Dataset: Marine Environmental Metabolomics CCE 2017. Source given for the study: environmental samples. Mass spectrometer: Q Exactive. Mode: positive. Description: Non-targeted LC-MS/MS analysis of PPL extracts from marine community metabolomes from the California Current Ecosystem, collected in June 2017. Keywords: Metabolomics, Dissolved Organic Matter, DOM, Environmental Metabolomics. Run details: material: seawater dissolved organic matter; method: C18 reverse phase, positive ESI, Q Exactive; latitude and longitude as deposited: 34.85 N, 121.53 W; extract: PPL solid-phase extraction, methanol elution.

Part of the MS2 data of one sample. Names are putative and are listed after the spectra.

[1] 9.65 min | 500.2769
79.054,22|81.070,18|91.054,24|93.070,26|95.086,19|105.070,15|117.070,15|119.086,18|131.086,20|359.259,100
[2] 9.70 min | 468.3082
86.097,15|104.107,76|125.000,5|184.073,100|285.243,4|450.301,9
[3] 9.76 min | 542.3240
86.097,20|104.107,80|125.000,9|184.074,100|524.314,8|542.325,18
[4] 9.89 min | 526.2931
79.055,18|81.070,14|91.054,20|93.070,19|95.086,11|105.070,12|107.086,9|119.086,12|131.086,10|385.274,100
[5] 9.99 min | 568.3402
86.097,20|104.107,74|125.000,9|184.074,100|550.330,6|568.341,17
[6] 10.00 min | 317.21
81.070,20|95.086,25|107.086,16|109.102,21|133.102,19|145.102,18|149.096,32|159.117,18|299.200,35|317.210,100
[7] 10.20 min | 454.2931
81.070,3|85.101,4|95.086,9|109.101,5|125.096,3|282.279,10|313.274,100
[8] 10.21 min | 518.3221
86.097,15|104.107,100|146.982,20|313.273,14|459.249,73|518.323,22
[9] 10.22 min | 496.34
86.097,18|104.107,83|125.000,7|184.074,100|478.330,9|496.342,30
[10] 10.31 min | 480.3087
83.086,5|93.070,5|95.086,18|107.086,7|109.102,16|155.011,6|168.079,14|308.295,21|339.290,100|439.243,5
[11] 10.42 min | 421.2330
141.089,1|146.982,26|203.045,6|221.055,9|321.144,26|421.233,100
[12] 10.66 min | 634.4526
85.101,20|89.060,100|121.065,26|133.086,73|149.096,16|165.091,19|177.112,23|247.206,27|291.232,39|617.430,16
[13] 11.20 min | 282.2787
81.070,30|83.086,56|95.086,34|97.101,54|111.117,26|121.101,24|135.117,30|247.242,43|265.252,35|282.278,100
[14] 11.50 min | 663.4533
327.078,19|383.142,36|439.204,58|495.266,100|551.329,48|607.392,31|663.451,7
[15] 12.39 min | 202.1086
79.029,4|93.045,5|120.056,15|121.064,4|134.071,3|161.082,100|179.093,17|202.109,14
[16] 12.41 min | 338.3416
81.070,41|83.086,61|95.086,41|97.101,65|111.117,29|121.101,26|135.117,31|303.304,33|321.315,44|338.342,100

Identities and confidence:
1 (500.2769): LPE 20:5, C25H42NO7P, [M+H]+; lysophosphatidylethanolamine by its class-specific fragments.
Annotated peaks: 359.259 C23H35O3+; 131.086 C10H11+; 119.086 C9H11+; 117.070 C9H9+; 105.070 C8H9+; 95.086 C7H11+; 93.070 C7H9+; 91.054 C7H7+; 81.070 C6H9+; 79.054 C6H7+
2 (468.3082): LPC 14:0, C22H46NO7P, [M+H]+; lysophosphatidylcholine by its class-specific fragments.
Annotated peaks: 285.243 C17H33O3+; 184.073 C5H15NO4P+; 125.000 C2H6O4P+; 104.107 C5H14NO+; 86.097 C5H12N+
3 (542.3240): lysophosphatidylcholine; LPC 20:5; C28H48NO7P; [M+H]+. The chain is known only by its carbons and double bonds.
Annotated peaks: 542.325 C28H49NO7P+ (precursor); 524.314 C28H47NO6P+ (loss of H2O); 184.074 C5H15NO4P+; 125.000 C2H6O4P+; 104.107 C5H14NO+; 86.097 C5H12N+
4 (526.2931): Fragments are those of a lysophosphatidylethanolamine. Mass fits LPE 22:6, C27H44NO7P, as [M+H]+.
Annotated peaks: 385.274 C25H37O3+; 131.086 C10H11+; 119.086 C9H11+; 107.086 C8H11+; 105.070 C8H9+; 95.086 C7H11+; 93.070 C7H9+; 91.054 C7H7+; 81.070 C6H9+; 79.055 C6H7+
5 (568.3402): [M+H]+ of LPC 22:6, C30H50NO7P (rule-based lipid annotation).
Annotated peaks: 568.341 C30H51NO7P+ (precursor); 550.330 C30H49NO6P+ (loss of H2O); 184.074 C5H15NO4P+; 125.000 C2H6O4P+; 104.107 C5H14NO+; 86.097 C5H12N+
6 (317.2100): Formula C20H28O3, ion [M+H]+. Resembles 3,8,12,16-tetramethyl-7,18-dioxatricyclo[13.3.0.06,8]octadeca-2,11,15-trien-17-one (CC1=CCCC2(C)OC2CCC(C)=CC2OC(=O)C(C)=C2CC1) but not peak for peak; possibly an isomer.
Annotated peaks: 317.210 C20H29O3+ (precursor); 299.200 C20H27O2+ (loss of H2O); 149.096 C10H13O+; 109.102 C8H13+; 107.086 C8H11+; 95.086 C7H11+; 81.070 C6H9+
7 (454.2931): Level 3: LPE 16:0 | C21H44NO7P | [M+H]+.
Annotated peaks: 313.274 C19H37O3+; 282.279 C18H36NO+; 109.101 C8H13+; 95.086 C7H11+
8 (518.3221): LPC 16:0, C24H50NO7P, [M+Na]+ (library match).
Annotated peaks: 518.323 C24H50NNaO7P+ (precursor); 459.249 C21H41NaO7P+ (loss of C3H9N); 313.273 C19H37O3+; 146.982 C2H5NaO4P+; 104.107 C5H14NO+; 86.097 C5H12N+
9 (496.3400): lysophosphatidylcholine; LPC 16:0; C24H50NO7P; [M+H]+.
Annotated peaks: 496.342 C24H51NO7P+ (precursor); 478.330 C24H49NO6P+ (loss of H2O); 184.074 C5H15NO4P+; 125.000 C2H6O4P+; 104.107 C5H14NO+; 86.097 C5H12N+
10 (480.3087): Lipid: LPE 18:1 (C23H46NO7P, [M+H]+).
Annotated peaks: 339.290 C21H39O3+; 308.295 C20H38NO+; 168.079 C5H15NO3P+; 155.011 C3H8O5P+; 109.102 C8H13+; 107.086 C8H11+; 95.086 C7H11+; 93.070 C7H9+; 83.086 C6H11+
11 (421.2330): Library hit: Tri(butoxyethyl)phosphate; C18H39O7P; [M+Na]+; CCCCOCCOP(=O)(OCCOCCCC)OCCOCCCC.
Annotated peaks: 421.233 C18H39NaO7P+ (precursor); 321.144 C12H27NaO6P+; 221.055 C6H15NaO5P+; 203.045 C6H13NaO4P+; 146.982 C2H5NaO4P+; 141.089 C6H14NaO2+
12 (634.4526): [M+NH4]+, C33H60O10, CCCCCCCCCc1ccc(OCCOCCOCCOCCOCCOCCOCCOCCOCCO)cc1, Nonoxynol-9 [level 2].
Annotated peaks: 291.232 C19H31O2+ (piece *CCOCCOc1ccc(CCCCCCCCC)cc1); 247.206 C17H27O+ (piece *CCOc1ccc(CCCCCCCCC)cc1); 177.112 C8H17O4+ (piece *CCOCCOCCOCCO); 165.091 C10H13O2+; 149.096 C10H13O+; 121.065 C8H9O+; 89.060 C4H9O2+ (piece *CCOCCO); 85.101 C6H13+ (piece *CCCCCC)
13 (282.2787): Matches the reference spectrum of FA 18:1 amide: C18H35NO, ion [M+H]+.
Annotated peaks: 282.278 C18H36NO+ (precursor); 265.252 C18H33O+ (loss of NH3); 247.242 C18H31+ (loss of H2O + NH3); 135.117 C10H15+; 111.117 C8H15+; 97.101 C7H13+; 95.086 C7H11+; 83.086 C6H11+; 81.070 C6H9+
14 (663.4533): [M+H]+ of Tris(2,4-di-tert-butylphenyl)phosphate (C42H63O4P); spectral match. CC(C)(C)c1ccc(OP(=O)(Oc2ccc(C(C)(C)C)cc2C(C)(C)C)Oc2ccc(C(C)(C)C)cc2C(C)(C)C)c(C(C)(C)C)c1.
Annotated peaks: 663.451 C42H64O4P+ (precursor); 607.392 C38H56O4P+ (loss of C4H8); 551.329 C34H48O4P+; 495.266 C30H40O4P+; 439.204 C26H32O4P+; 383.142 C22H24O4P+
15 (202.1086): Unknown.
16 (338.3416): [M+H]+ of FA 22:1 amide, C22H43NO; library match, given at the level the spectrum supports. Double-bond position and branching are not determined.
Annotated peaks: 338.342 C22H44NO+ (precursor); 321.315 C22H41O+ (loss of NH3); 303.304 C22H39+ (loss of H2O + NH3); 135.117 C10H15+; 111.117 C8H15+; 97.101 C7H13+; 95.086 C7H11+; 83.086 C6H11+; 81.070 C6H9+
